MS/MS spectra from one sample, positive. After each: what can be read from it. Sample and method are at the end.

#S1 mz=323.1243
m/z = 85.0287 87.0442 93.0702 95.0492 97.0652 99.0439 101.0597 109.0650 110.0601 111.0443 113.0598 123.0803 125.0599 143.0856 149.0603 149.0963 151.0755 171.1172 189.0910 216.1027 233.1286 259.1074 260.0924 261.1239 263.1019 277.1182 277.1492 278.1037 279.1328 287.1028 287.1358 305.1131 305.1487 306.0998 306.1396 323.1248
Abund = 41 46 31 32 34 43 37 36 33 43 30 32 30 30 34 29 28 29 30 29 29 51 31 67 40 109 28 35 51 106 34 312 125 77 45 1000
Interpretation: Ion formula C15H19N2O6+; adduct and structure open. Confidence 1.00. Elutes at 77 s.
Fragment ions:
m/z 85.0287 C4H5O2+
m/z 87.0442 C4H7O2+
m/z 93.0702 C7H9+
m/z 95.0492 C6H7O+
m/z 97.0652 C6H9O+
m/z 99.0439 C5H7O2+
m/z 101.0597 C5H9O2+
m/z 109.0650 C7H9O+
m/z 110.0601 C6H8NO+
m/z 111.0443 C6H7O2+
m/z 113.0598 C6H9O2+
m/z 123.0803 C8H11O+
m/z 125.0599 C7H9O2+
m/z 143.0856 C11H11+
m/z 149.0603 C9H9O2+
m/z 149.0963 C10H13O+
m/z 151.0755 C9H11O2+
m/z 171.1172 C13H15+
m/z 189.0910 C12H13O2+
m/z 216.1027 C13H14NO2+
m/z 233.1286 C13H17N2O2+
m/z 259.1074 C14H15N2O3+
m/z 260.0924 C14H14NO4+
m/z 261.1239 C14H17N2O3+
m/z 263.1019 C13H15N2O4+
m/z 277.1182 C14H17N2O4+
m/z 278.1037 C14H16NO5+
m/z 287.1028 C15H15N2O4+
m/z 305.1131 C15H17N2O5+
m/z 323.1248 C15H19N2O6+ (precursor)

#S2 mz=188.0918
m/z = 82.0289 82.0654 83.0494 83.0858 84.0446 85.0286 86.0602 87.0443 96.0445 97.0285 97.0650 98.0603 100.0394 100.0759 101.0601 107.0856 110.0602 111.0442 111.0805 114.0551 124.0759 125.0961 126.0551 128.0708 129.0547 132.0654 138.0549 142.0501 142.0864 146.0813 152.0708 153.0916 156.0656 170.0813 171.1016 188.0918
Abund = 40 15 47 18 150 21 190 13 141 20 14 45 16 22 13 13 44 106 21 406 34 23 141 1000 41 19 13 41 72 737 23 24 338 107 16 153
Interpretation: Ion formula C8H14NO4+; adduct and structure open. Confidence 1.00. Elutes at 78 s.
Fragment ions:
m/z 82.0289 C4H4NO+
m/z 83.0494 C5H7O+
m/z 84.0446 C4H6NO+
m/z 86.0602 C4H8NO+
m/z 96.0445 C5H6NO+
m/z 98.0603 C5H8NO+
m/z 110.0602 C6H8NO+
m/z 111.0442 C6H7O2+
m/z 114.0551 C5H8NO2+
m/z 126.0551 C6H8NO2+
m/z 128.0708 C6H10NO2+
m/z 129.0547 C6H9O3+
m/z 142.0501 C6H8NO3+
m/z 142.0864 C7H12NO2+
m/z 146.0813 C6H12NO3+
m/z 156.0656 C7H10NO3+
m/z 170.0813 C8H12NO3+
m/z 188.0918 C8H14NO4+ (precursor)

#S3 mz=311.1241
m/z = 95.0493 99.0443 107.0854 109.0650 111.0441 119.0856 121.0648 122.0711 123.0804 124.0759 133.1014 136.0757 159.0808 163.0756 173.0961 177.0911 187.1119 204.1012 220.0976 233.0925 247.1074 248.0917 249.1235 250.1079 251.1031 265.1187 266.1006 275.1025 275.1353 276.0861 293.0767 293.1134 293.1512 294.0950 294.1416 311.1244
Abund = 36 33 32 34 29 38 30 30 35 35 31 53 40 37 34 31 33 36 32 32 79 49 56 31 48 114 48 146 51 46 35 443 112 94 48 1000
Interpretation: Ion formula C14H19N2O6+; adduct and structure open. Confidence 1.00. Elutes at 78 s.
Fragment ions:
m/z 95.0493 C6H7O+
m/z 99.0443 C5H7O2+
m/z 107.0854 C8H11+
m/z 109.0650 C7H9O+
m/z 111.0441 C6H7O2+
m/z 119.0856 C9H11+
m/z 121.0648 C8H9O+
m/z 123.0804 C8H11O+
m/z 124.0759 C7H10NO+
m/z 133.1014 C10H13+
m/z 136.0757 C8H10NO+
m/z 159.0808 C11H11O+
m/z 163.0756 C10H11O2+
m/z 173.0961 C12H13O+
m/z 177.0911 C11H13O2+
m/z 187.1119 C13H15O+
m/z 204.1012 C12H14NO2+
m/z 220.0976 C12H14NO3+
m/z 233.0925 C12H13N2O3+
m/z 247.1074 C13H15N2O3+
m/z 248.0917 C13H14NO4+
m/z 249.1235 C13H17N2O3+
m/z 250.1079 C13H16NO4+
m/z 251.1031 C12H15N2O4+
m/z 265.1187 C13H17N2O4+
m/z 275.1025 C14H15N2O4+
m/z 276.0861 C14H14NO5+
m/z 293.1134 C14H17N2O5+
m/z 311.1244 C14H19N2O6+ (precursor)

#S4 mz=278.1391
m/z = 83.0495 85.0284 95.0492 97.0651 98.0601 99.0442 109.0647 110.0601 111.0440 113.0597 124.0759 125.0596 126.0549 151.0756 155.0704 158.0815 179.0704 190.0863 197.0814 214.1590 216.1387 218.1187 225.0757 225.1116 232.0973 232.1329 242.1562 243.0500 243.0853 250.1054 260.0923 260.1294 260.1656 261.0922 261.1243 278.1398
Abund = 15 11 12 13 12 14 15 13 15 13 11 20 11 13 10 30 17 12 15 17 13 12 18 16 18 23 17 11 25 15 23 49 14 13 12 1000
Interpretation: Ion formula C15H20NO4+; adduct and structure open. Confidence 1.00. Elutes at 78 s.
Fragment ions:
m/z 83.0495 C5H7O+
m/z 85.0284 C4H5O2+
m/z 95.0492 C6H7O+
m/z 97.0651 C6H9O+
m/z 98.0601 C5H8NO+
m/z 99.0442 C5H7O2+
m/z 109.0647 C7H9O+
m/z 110.0601 C6H8NO+
m/z 111.0440 C6H7O2+
m/z 113.0597 C6H9O2+
m/z 124.0759 C7H10NO+
m/z 125.0596 C7H9O2+
m/z 126.0549 C6H8NO2+
m/z 151.0756 C9H11O2+
m/z 155.0704 C8H11O3+
m/z 158.0815 C7H12NO3+
m/z 179.0704 C10H11O3+
m/z 190.0863 C11H12NO2+
m/z 197.0814 C10H13O4+
m/z 216.1387 C14H18NO+
m/z 218.1187 C13H16NO2+
m/z 225.1116 C12H17O4+
m/z 232.0973 C13H14NO3+
m/z 232.1329 C14H18NO2+
m/z 260.1294 C15H18NO3+
m/z 278.1398 C15H20NO4+ (precursor)

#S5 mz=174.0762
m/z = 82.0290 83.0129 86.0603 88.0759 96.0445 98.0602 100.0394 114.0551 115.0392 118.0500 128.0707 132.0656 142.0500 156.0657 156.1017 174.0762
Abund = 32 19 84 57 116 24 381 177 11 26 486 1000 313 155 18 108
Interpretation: C7H12NO4+; most likely C7H11NO4 as [M+H]+. No structure assigned. Confidence 1.00. Elutes at 79 s.
Fragment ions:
m/z 86.0603 C4H8NO+
m/z 88.0759 C4H10NO+
m/z 96.0445 C5H6NO+
m/z 100.0394 C4H6NO2+
m/z 114.0551 C5H8NO2+
m/z 128.0707 C6H10NO2+
m/z 132.0656 C5H10NO3+
m/z 142.0500 C6H8NO3+
m/z 156.0657 C7H10NO3+
m/z 174.0762 C7H12NO4+ (precursor)

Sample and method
Source given for the study: environmental samples
MS platform: Q Exactive
Study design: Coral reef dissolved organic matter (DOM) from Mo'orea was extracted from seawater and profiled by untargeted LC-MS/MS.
Method: Q Exactive LC-MS/MS, PPL extract
Setting: coral reef, Mo'orea
Material: seawater DOM (PPL extract)
Data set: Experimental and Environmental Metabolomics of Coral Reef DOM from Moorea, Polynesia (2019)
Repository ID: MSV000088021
